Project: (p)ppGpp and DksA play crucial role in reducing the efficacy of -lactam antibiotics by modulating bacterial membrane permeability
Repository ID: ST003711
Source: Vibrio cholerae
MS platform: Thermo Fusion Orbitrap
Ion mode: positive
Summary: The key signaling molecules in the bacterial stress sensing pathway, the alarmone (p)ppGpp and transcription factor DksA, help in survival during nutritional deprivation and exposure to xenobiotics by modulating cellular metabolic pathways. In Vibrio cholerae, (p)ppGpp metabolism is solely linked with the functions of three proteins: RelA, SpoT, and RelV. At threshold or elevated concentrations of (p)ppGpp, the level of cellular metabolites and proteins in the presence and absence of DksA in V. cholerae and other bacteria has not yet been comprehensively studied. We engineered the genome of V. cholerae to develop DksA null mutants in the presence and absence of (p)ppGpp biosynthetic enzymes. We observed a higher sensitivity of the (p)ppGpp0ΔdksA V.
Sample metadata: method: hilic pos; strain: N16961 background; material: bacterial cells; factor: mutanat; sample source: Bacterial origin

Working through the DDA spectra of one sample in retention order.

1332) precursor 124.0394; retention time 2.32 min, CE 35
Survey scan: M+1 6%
1. peak(68.050, 6) <C4H6N+ loss of C2O2>
2. peak(78.034, 3) <C5H4N+ loss of CH2O2>
3. peak(79.042, 2)
4. peak(80.050, 49) <C5H6N+ loss of CO2>
5. peak(96.045, 40) <C5H6NO+ loss of CO>
6. peak(124.040, 100) <C6H6NO2+ (precursor)>
Result: Ion formula C6H6NO2+; adduct and structure open. (p = 1.00)

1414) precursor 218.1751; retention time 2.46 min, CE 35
1. peak(50.054, 11)
2. peak(56.050, 15) <C3H6N+ loss of C8H18O3>
3. peak(59.078, 11)
4. peak(60.045, 11) <C2H6NO+ loss of C9H18O2>
5. peak(66.027, 11)
6. peak(78.055, 20) <C2H8NO2+ loss of C9H16O>
7. peak(88.076, 11) <C4H10NO+ loss of C7H14O2>
8. peak(118.087, 100) <C5H12NO2+ loss of C6H12O>
9. peak(218.176, 13) <C11H24NO3+ (precursor)>
Result: Ion C11H24NO3+, likely [M+H]+ of C11H23NO3; structure open. (p = 0.94).
Ranked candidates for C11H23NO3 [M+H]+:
CC1(C)CC(O)CC(C)(C)N1CC(O)O (in silico) 15%
1-(2-hydroxyethoxy)-2,2,6,6-tetramethylpiperidin-4-ol, CC1(C)CC(O)CC(C)(C)N1OCCO 5%
other 80%

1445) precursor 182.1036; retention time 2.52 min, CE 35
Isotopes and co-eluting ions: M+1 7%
1. peak(119.036, 4)
2. peak(137.046, 100) <C5H5N4O+ loss of C2H7N>
Result: Ion formula C7H12N5O+; adduct and structure open. (p = 0.92)

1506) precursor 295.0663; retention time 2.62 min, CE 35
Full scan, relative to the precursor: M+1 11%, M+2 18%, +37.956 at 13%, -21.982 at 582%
1. peak(72.070, 4)
2. peak(131.114, 4)
3. peak(159.028, 100) <C5H4N4NaO+ loss of C5H4N4O>
4. peak(212.111, 4)
5. peak(281.803, 4)
Result: Ion formula C10H8N8NaO2+; adduct and structure open. Another ion of the same compound would help confirm this. (p = 0.96)

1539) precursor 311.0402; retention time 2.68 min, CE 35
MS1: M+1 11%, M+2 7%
1. peak(59.061, 27)
2. peak(137.046, 4)
3. peak(175.002, 100) <C5H4KN4O+ loss of C5H4N4O>
Result: Ion formula C10H8KN8O2+; adduct and structure open. Another ion of the same compound would help confirm this. (p = 0.96)

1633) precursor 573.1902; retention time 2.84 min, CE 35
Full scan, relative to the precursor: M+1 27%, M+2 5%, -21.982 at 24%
1. peak(208.059, 4)
2. peak(226.069, 11) <C8H13NNaO5+>
3. peak(298.091, 100) <C11H17NNaO7+>
Result: Ion C22H34N2NaO14+, likely [2M+Na]+ of C11H17NO7; structure open. Another ion of the same compound would help confirm this. (p = 0.92)

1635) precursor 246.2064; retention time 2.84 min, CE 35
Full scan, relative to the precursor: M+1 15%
1. peak(59.049, 10) <C3H7O+ loss of C10H21NO2>
2. peak(62.060, 28) <C2H8NO+ loss of C11H20O2>
3. peak(73.029, 33) <C3H5O2+ loss of C10H23NO>
4. peak(81.070, 7) <C6H9+ loss of C7H19NO3>
5. peak(84.081, 11) <C5H10N+ loss of C8H18O3>
6. peak(85.065, 15) <C5H9O+ loss of C8H19NO2>
7. peak(102.092, 99) <C5H12NO+ loss of C8H16O2>
8. peak(112.896, 18)
9. peak(114.893, 11)
10. peak(138.056, 6)
11. peak(246.207, 100) <C13H28NO3+ (precursor)>
Result: Tentative composition C13H28NO3+. (p = 0.68).
Ranked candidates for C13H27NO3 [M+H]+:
CC1(C)CC(OCCO)CC(C)(C)N1CCO 43%
1,3-bis(2-hydroxyethyl)-2,2,6,6-tetramethylpiperidin-4-ol, CC1(C)CC(O)C(CCO)C(C)(C)N1CCO 3%
other 54%

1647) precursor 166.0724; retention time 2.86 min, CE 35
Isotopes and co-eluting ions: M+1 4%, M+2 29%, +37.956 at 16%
1. peak(52.990, 4)
2. peak(69.045, 5) <C3H5N2+ loss of C3H3N3O>
3. peak(107.874, 5)
4. peak(120.081, 15)
5. peak(124.051, 14) <C5H6N3O+ loss of CH2N2>
6. peak(142.062, 5)
7. peak(143.130, 5)
8. peak(149.046, 30) <C6H5N4O+ loss of NH3>
9. peak(160.933, 4)
10. peak(166.073, 100) <C6H8N5O+ (precursor)>
Result: Ion C6H8N5O+, likely [M+H]+ of C6H7N5O; structure open. (p = 0.93).
Ranked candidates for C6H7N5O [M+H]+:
7-MeG, Cn1cnc2nc(N)nc(O)c21 38%
9-Methylguanine, Cn1cnc2c(O)nc(N)nc21 11%
1-Methylguanine, Cn1c(N)nc2nc[nH]c2c1=O 3%
other 48%
